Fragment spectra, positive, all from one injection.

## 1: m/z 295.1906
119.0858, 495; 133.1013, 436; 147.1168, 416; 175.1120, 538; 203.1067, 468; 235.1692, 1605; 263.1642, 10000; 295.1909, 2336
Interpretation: Composition C17H27O4+; not identified further. Confidence 1.00. Retention 9.8 min.
Peak formulas, by exact mass: 119.0858 C9H11+; 133.1013 C10H13+; 147.1168 C11H15+; 175.1120 C12H15O+; 235.1692 C15H23O2+ loss of C2H4O2; 263.1642 C16H23O3+ loss of CH4O; 295.1909 C17H27O4+ precursor

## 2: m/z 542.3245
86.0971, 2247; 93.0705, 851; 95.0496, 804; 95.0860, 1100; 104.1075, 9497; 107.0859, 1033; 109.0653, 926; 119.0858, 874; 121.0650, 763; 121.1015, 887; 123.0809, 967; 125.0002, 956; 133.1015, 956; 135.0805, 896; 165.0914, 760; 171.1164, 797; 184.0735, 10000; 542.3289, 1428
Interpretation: Fragments are those of a lysophosphatidylcholine. Mass fits LPC 20:5, C28H48NO7P, as [M+H]+. Retention 9.8 min.
Peak formulas, by exact mass: 86.0971 C5H12N+; 93.0705 C7H9+; 95.0496 C6H7O+; 95.0860 C7H11+; 104.1075 C5H14NO+; 107.0859 C8H11+; 109.0653 C7H9O+; 119.0858 C9H11+; 121.0650 C8H9O+; 121.1015 C9H13+; 123.0809 C8H11O+; 125.0002 C2H6O4P+; 133.1015 C10H13+; 135.0805 C9H11O+; 165.0914 C10H13O2+; 171.1164 C13H15+; 184.0735 C5H15NO4P+; 542.3289 C28H49NO7P+ precursor

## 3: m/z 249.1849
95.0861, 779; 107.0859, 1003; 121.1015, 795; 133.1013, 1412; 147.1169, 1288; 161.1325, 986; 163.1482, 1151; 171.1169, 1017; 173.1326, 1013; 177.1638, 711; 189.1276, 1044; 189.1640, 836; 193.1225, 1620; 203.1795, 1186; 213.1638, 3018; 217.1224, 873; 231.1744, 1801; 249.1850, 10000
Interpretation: Composition C16H25O2+; not identified further. Confidence 1.00. Retention 9.9 min.
Peak formulas, by exact mass: 95.0861 C7H11+; 107.0859 C8H11+; 121.1015 C9H13+; 133.1013 C10H13+; 147.1169 C11H15+; 161.1325 C12H17+ loss of C4H8O2; 163.1482 C12H19+ loss of C4H6O2; 171.1169 C13H15+ loss of C3H10O2; 173.1326 C13H17+ loss of C3H8O2; 177.1638 C13H21+ loss of C3H4O2; 189.1276 C13H17O+ loss of C3H8O; 189.1640 C14H21+ loss of C2H4O2; 193.1225 C12H17O2+ loss of C4H8; 203.1795 C15H23+ loss of CH2O2; 213.1638 C16H21+ loss of 2 H2O; 231.1744 C16H23O+ loss of H2O; 249.1850 C16H25O2+ precursor

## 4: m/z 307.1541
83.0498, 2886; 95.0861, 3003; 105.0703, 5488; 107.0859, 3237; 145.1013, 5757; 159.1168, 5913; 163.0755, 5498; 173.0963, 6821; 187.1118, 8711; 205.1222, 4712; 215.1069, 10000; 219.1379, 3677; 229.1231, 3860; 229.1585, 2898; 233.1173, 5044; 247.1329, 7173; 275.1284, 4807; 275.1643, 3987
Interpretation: Composition C17H23O5+; not identified further. Confidence 1.00. Retention 9.8 min.
Peak formulas, by exact mass: 83.0498 C5H7O+; 95.0861 C7H11+; 105.0703 C8H9+; 107.0859 C8H11+; 145.1013 C11H13+; 159.1168 C12H15+; 163.0755 C10H11O2+; 173.0963 C12H13O+; 187.1118 C13H15O+; 205.1222 C13H17O2+; 215.1069 C14H15O2+ loss of C3H8O3; 219.1379 C14H19O2+ loss of C3H4O3; 229.1231 C15H17O2+ loss of C2H6O3; 229.1585 C16H21O+ loss of CH2O4; 233.1173 C14H17O3+ loss of C3H6O2; 247.1329 C15H19O3+ loss of C2H4O2; 275.1284 C16H19O4+ loss of CH4O

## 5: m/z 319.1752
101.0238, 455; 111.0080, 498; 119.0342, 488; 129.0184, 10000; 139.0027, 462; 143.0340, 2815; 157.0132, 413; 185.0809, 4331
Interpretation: C15H27O7+; most likely C15H26O7 as [M+H]+. No structure assigned. Confidence 1.00. Retention 9.8 min.
Peak formulas, by exact mass: 101.0238 C4H5O3+; 111.0080 C5H3O3+; 119.0342 C4H7O4+; 129.0184 C5H5O4+; 143.0340 C6H7O4+; 157.0132 C6H5O5+; 185.0809 C9H13O4+
Chance of each structure for C15H26O7 [M+H]+: CCCCOC(=O)CC(O)(CC(=O)OCCCC)C(=O)OC (in silico) (0.12); CCCCOC(=O)CC(O)(CC(=O)OC)C(=O)OCCCC (in silico) (0.07); CCCCOC(CC(=O)OC)(CC(=O)OCCC)C(=O)OC (0.03); something else (0.78)

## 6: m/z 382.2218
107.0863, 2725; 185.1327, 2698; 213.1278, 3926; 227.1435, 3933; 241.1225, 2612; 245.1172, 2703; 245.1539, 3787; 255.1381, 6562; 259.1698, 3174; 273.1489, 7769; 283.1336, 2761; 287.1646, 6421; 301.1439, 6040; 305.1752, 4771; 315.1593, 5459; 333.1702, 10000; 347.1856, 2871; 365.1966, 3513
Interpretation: C20H32NO6+; most likely C20H28O6 as [M+NH4]+. No structure assigned. Confidence 0.98. Retention 9.8 min.
Peak formulas, by exact mass: 107.0863 C8H11+; 185.1327 C14H17+; 245.1539 C16H21O2+; 255.1381 C17H19O2+; 259.1698 C17H23O2+; 273.1489 C17H21O3+; 283.1336 C18H19O3+ loss of C2H13NO3; 287.1646 C18H23O3+ loss of C2H9NO3; 301.1439 C18H21O4+ loss of C2H11NO2; 305.1752 C18H25O4+ loss of C2H7NO2; 315.1593 C19H23O4+ loss of CH9NO2; 333.1702 C19H25O5+ loss of CH7NO; 347.1856 C20H27O5+ loss of H2O + NH3; 365.1966 C20H29O6+ loss of NH3

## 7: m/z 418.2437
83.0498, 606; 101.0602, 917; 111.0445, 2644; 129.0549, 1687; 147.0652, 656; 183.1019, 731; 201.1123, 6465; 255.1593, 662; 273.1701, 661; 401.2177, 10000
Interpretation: Composition C20H36NO8+; not identified further. Confidence 1.00. Retention 9.7 min.
Peak formulas, by exact mass: 83.0498 C5H7O+; 101.0602 C5H9O2+; 111.0445 C6H7O2+; 129.0549 C6H9O3+; 147.0652 C6H11O4+; 183.1019 C10H15O3+; 201.1123 C10H17O4+; 255.1593 C14H23O4+; 273.1701 C14H25O5+; 401.2177 C20H33O8+ loss of NH3

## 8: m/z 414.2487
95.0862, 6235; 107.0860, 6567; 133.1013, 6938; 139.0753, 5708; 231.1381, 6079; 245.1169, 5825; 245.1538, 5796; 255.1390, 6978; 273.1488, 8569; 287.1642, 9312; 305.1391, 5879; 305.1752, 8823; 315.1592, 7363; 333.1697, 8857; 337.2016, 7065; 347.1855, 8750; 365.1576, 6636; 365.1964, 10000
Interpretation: C21H36NO7+; most likely C21H32O7 as [M+NH4]+. No structure assigned. Confidence 0.95. Retention 9.8 min.
Peak formulas, by exact mass: 95.0862 C7H11+; 107.0860 C8H11+; 133.1013 C10H13+; 139.0753 C8H11O2+; 287.1642 C18H23O3+; 305.1752 C18H25O4+; 315.1592 C19H23O4+ loss of C2H13NO3; 333.1697 C19H25O5+ loss of C2H11NO2; 337.2016 C19H29O5+ loss of C2H7NO2; 347.1855 C20H27O5+ loss of CH9NO2; 365.1964 C20H29O6+ loss of CH7NO

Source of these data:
Source given for the study: environmental samples
Mass spectrometer: Q Exactive
Preparation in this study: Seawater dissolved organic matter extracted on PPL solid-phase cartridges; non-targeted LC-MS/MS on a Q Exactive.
Extract: PPL solid-phase extraction
Material: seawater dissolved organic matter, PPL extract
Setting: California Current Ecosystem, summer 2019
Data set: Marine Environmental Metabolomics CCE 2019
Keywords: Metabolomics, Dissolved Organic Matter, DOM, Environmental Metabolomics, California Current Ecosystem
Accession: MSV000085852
